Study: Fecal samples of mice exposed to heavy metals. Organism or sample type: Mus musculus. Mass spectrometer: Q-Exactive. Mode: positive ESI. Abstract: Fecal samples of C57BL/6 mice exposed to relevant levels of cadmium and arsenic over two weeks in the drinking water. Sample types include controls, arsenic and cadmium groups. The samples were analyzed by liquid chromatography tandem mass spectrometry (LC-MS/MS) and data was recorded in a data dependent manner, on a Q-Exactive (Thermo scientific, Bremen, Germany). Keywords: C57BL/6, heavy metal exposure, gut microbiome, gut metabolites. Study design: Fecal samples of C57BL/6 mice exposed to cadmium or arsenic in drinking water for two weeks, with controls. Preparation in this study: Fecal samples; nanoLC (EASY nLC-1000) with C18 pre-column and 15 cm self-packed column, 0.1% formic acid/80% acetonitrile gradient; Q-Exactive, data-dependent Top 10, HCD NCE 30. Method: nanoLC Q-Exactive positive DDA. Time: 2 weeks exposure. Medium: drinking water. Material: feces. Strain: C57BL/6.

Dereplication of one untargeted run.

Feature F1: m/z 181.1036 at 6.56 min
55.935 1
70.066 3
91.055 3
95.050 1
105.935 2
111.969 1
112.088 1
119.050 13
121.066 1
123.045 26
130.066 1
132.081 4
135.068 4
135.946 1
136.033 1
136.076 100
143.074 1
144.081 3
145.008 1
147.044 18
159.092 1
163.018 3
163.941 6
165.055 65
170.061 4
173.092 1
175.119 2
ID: No confident match or formula.

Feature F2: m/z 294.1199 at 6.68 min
60.045 1 C2H6NO+
69.071 1
70.066 9
72.082 4
74.061 2
84.045 7 C4H6NO+
84.082 7
86.097 5
96.045 2 C5H6NO+
98.061 5 C5H8NO+
109.029 1 C6H5O2+
110.072 3
116.071 6
126.055 28 C6H8NO2+
127.040 1 C6H7O3+
129.103 3
130.087 2
136.076 1
138.055 100 C7H8NO2+
139.059 2
144.066 20 C6H10NO3+
147.113 1
168.066 30 C8H10NO3+
186.077 17 C8H12NO4+
276.109 5 C11H18NO7+ loss of H2O
ID: C11H19NO8, seen as [M+H]+. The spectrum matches N-Acetylmuramic Acid, CC(O)=NC1C(O)OC(CO)C(O)C1OC(C)C(=O)O (MSI level 2).

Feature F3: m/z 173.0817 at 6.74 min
57.071 13 C4H9+
67.055 29 C5H7+
69.071 11 C5H9+
71.050 10 C4H7O+
72.938 11
81.071 17 C6H9+ loss of C2H4O4
83.050 7 C5H7O+ loss of C3H6O3
85.066 13 C5H9O+ loss of C3H4O3
89.060 8 C4H9O2+ loss of C4H4O2
90.948 30
93.071 8 C7H9+ loss of CH4O4
95.050 8 C6H7O+ loss of C2H6O3
95.086 35 C7H11+ loss of CH2O4
109.065 23 C7H9O+ loss of CH2O2 + H2O
109.102 47
111.045 15 C6H7O2+ loss of C2H6O2
113.060 14 C6H9O2+ loss of C2H4O2
113.941 8
126.972 7
127.076 11 C7H11O2+ loss of CH2O2
131.951 15
137.060 37 C8H9O2+ loss of 2 H2O
137.096 7
149.962 41
155.071 100 C8H11O3+ loss of H2O
155.108 9
167.972 11
173.081 36 precursor
ID: Ion formula C8H13O4+; adduct and structure open. Possibly formed in the source.

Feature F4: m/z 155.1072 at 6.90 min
57.035 12 C3H5O+ loss of C6H10O
67.055 65 C5H7+ loss of C4H8O2
69.071 16 C5H9+ loss of C4H6O2
71.050 17 C4H7O+ loss of C5H8O
72.938 15
74.954 21
81.071 100 C6H9+ loss of C3H6O2
85.066 11 C5H9O+ loss of C4H6O
90.948 58
91.055 11 C7H7+ loss of C2H8O2
93.071 31 C7H9+ loss of C2H6O2
95.050 23 C6H7O+ loss of C3H8O
95.086 82 C7H11+ loss of C2H4O2
97.066 14 C6H9O+ loss of C3H6O
109.065 33 C7H9O+ loss of C2H6O
109.102 100 C8H13+ loss of CH2O2
110.072 18
111.081 9 C7H11O+ loss of C2H4O
113.061 10 C6H9O2+ loss of C3H6
113.964 15
118.943 45
119.086 13 C9H11+ loss of 2 H2O
136.947 20
136.954 17
137.060 12
137.097 23 C9H13O+ loss of H2O
137.133 17
155.107 20 precursor
ID: Ion C9H15O2+, likely [M+H]+ of C9H14O2; structure open.

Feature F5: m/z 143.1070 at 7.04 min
54.035 14
55.055 84 C4H7+ loss of C4H8O2
57.034 8 C3H5O+ loss of C5H10O
57.071 14 C4H9+ loss of C4H6O2
59.050 12 C3H7O+ loss of C5H8O
67.055 10 C5H7+ loss of C3H8O2
69.034 8 C4H5O+ loss of C4H10O
69.071 83 C5H9+ loss of C3H6O2
71.050 20 C4H7O+ loss of C4H8O
73.066 9 C4H9O+ loss of C4H6O
79.055 19 C6H7+ loss of C2H8O2
80.940 17
81.071 18 C6H9+ loss of C2H6O2
83.050 23 C5H7O+ loss of C3H8O
83.086 83 C6H11+ loss of C2H4O2
84.045 12
84.960 82
85.065 19 C5H9O+ loss of C3H6O
97.040 13
97.065 74 C6H9O+ loss of C2H6O
97.102 100 C7H13+ loss of CH2O2
98.951 8
107.086 25 C8H11+ loss of 2 H2O
120.024 23
125.060 31
125.071 24
125.097 37 C8H13O+ loss of H2O
143.107 26 precursor
ID: Ion C8H15O2+, likely [M+H]+ of C8H14O2; structure open.

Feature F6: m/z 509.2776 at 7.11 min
72.082 2 C4H10N+
84.045 2 C4H6NO+
84.082 6 C5H10N+
85.029 1
86.097 2 C5H12N+
102.056 1
110.072 2 C5H8N3+
112.113 14 C7H14N+
116.071 4 C5H10NO2+
126.055 2 C6H8NO2+
129.102 2 C6H13N2O+
129.139 37 C7H17N2+
130.087 1
138.056 3 C7H8NO2+
155.118 2 C8H15N2O+
168.066 1
307.061 1
363.135 1
364.119 14 C21H18NO5+
381.145 2 C21H21N2O5+
421.178 1 C24H25N2O5+ loss of C4H12N2
435.193 22 C25H27N2O5+ loss of C3H10N2
436.196 1
438.202 1
452.218 3 C25H30N3O5+ loss of C3H7N
492.251 18 C28H34N3O5+ loss of NH3
493.253 1
509.278 100 precursor
ID: Ion C28H37N4O5+, likely [M+H]+ of C28H36N4O5; structure open.

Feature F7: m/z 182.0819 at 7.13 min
55.935 10
72.938 8
90.949 8
91.055 6 C7H7+ benzyl/tropylium
95.050 3
97.969 6
105.034 6 C7H5O+ loss of C2H7NO2
105.935 9
113.964 54
118.943 3
119.050 16 C8H7O+ loss of CH5NO2
121.065 3
123.045 31 C7H7O2+ loss of C2H5NO
123.946 4
131.975 11
135.946 8
136.076 100 C8H10NO+ tyrosine immonium
141.959 19
145.930 3
147.045 19 C9H7O2+ loss of H2O + NH3
154.050 3
154.073 4
159.970 11
163.941 27
164.071 6 C9H10NO2+ loss of H2O
165.055 53 C9H9O3+ loss of NH3
166.946 4
182.081 5 precursor
ID: [M+H]+ of C9H11NO3: Tyrosine, NC(Cc1ccc(O)cc1)C(=O)O.
Chance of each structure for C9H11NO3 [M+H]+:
  0.91 Tyrosine, NC(Cc1ccc(O)cc1)C(=O)O
  0.09 something else

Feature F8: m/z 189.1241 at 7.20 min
55.055 4
69.071 6 C5H9+
72.082 5 C4H10N+
84.082 11 C5H10N+
84.960 4
85.066 3
86.097 100 C5H12N+
87.045 2
97.066 4 C6H9O+ loss of C2H8N2O2
106.905 18
111.045 8 C6H7O2+ loss of C2H10N2O
111.081 2
113.059 4
119.086 2
121.966 20
125.061 7 C7H9O2+ loss of CH8N2O
125.097 4
129.055 3
129.103 5 C6H13N2O+ loss of C2H4O2
130.087 4
132.102 81 C6H14NO2+ loss of C2H3NO
143.086 2
143.118 57 C7H15N2O+ loss of CH2O2
147.932 16
153.055 2
161.039 4
171.982 4
189.128 15
ID: Ion C8H17N2O3+, likely [M+H]+ of C8H16N2O3; structure open. Likely class: Carboxylic acids and derivatives.
